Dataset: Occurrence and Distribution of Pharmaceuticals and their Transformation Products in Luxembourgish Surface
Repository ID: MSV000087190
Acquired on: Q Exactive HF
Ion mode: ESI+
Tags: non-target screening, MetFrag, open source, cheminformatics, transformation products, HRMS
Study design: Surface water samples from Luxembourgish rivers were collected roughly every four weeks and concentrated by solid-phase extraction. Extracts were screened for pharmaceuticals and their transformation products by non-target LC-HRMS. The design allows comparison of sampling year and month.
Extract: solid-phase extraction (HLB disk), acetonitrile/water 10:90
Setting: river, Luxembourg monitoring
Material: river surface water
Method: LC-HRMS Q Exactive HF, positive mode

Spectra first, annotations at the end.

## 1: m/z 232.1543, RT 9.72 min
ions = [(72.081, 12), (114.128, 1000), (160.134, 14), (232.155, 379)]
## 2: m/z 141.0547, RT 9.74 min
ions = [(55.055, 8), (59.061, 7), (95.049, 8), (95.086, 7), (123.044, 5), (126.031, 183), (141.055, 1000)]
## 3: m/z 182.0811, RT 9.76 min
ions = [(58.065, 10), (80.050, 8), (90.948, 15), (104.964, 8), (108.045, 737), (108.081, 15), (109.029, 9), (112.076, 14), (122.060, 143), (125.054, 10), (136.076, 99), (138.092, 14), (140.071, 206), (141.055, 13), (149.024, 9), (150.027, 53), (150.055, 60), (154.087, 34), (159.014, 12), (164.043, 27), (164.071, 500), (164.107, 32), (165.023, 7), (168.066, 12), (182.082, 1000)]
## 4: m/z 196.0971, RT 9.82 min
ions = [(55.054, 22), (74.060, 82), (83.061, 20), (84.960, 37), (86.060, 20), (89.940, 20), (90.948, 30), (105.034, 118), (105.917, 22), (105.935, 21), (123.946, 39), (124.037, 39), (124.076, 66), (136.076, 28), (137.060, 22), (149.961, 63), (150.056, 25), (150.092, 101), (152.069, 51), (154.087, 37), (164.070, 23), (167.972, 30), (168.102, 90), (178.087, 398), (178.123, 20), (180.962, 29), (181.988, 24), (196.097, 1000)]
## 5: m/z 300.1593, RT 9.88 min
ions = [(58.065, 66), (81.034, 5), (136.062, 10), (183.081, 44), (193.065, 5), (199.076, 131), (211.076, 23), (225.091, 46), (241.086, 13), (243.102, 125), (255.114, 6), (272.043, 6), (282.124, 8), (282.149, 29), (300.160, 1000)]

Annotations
1 (232.1543): Ion formula C11H22NO4+; adduct and structure open. Likely class: Carboxylic acids and derivatives.
Peak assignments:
- 114.128: C7H16N+
- 232.155: precursor
2 (141.0547): Ion C7H9O3+, likely [M+H]+ of C7H8O3; structure open. Likely class: Pyrans.
Candidates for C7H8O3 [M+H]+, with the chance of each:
- Ethyl maltol, CCc1occc(=O)c1O 0.38
- 3-ethyl-5-hydroxypyran-4-one, CCc1cocc(O)c1=O 0.09
- 2,6-dihydroxy-4-methylcyclohexa-2,5-dien-1-one, CC1C=C(O)C(=O)C(O)=C1 0.05
- 3-Methoxycatechol, COc1cccc(O)c1O 0.04
- something else 0.44
Peak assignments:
- 55.055: C4H7+
- 95.049: C6H7O+
- 126.031: C6H6O3+•
- 141.055: precursor
3 (182.0811): Ion C9H12NO3+, likely [M+H]+ of C9H11NO3; structure open.
Candidates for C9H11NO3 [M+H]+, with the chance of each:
- N-(4-hydroxy-3-methoxyphenyl)acetamide, COc1cc(NC(C)=O)ccc1O 0.52
- N-(3-hydroxy-4-methoxyphenyl)acetamide, COc1ccc(NC(C)=O)cc1O 0.09
- something else 0.39
Peak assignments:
- 108.045: C6H6NO+
- 122.060: C7H8NO+
- 136.076: C8H10NO+
- 140.071: C7H10NO2+
- 150.055: C8H8NO2+
- 154.087: C8H12NO2+
- 164.071: C9H10NO2+
- 182.082: precursor
4 (196.0971): Ion formula C10H14NO3+; adduct and structure open.
Peak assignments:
- 55.054: C4H7+
- 74.060: C3H8NO+
- 86.060: C4H8NO+
- 105.034: C7H5O+
- 124.076: C7H10NO+
- 136.076: C8H10NO+
- 137.060: C8H9O2+
- 150.056: C8H8NO2+
- 150.092: C9H12NO+
- 154.087: C8H12NO2+
- 164.070: C9H10NO2+
- 168.102: C9H14NO2+
- 178.087: C10H12NO2+
- 196.097: precursor
5 (300.1593): Ion C18H22NO3+, likely [M+H]+ of C18H21NO3; structure open.
Candidates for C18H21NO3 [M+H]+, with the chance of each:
- Codeine, COc1ccc2c3c1OC1C(O)C=CC4C(C2)N(C)CCC341 0.27
- COC1=CCC2C3Cc4ccc(O)c5c4C2(CCN3C)C1O5 0.13
- COc1ccc2c3c1OC1C(O)C=CC4C(C)N(C)C2CC341 0.12
- COc1cc2c(c3c1O3)CC1C3C=CC(O)CC23CCN1C 0.09
- Pseudocodeine, COc1ccc2c3c1OC1C=CC(O)C4C(C2)N(C)CCC314 0.08
- something else 0.31
Peak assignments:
- 58.065: C3H8N+
- 183.081: C13H11O+
- 199.076: C13H11O2+
- 211.076: C14H11O2+
- 225.091: C15H13O2+
- 241.086: C15H13O3+
- 243.102: C15H15O3+
- 282.149: C18H20NO2+
- 300.160: precursor
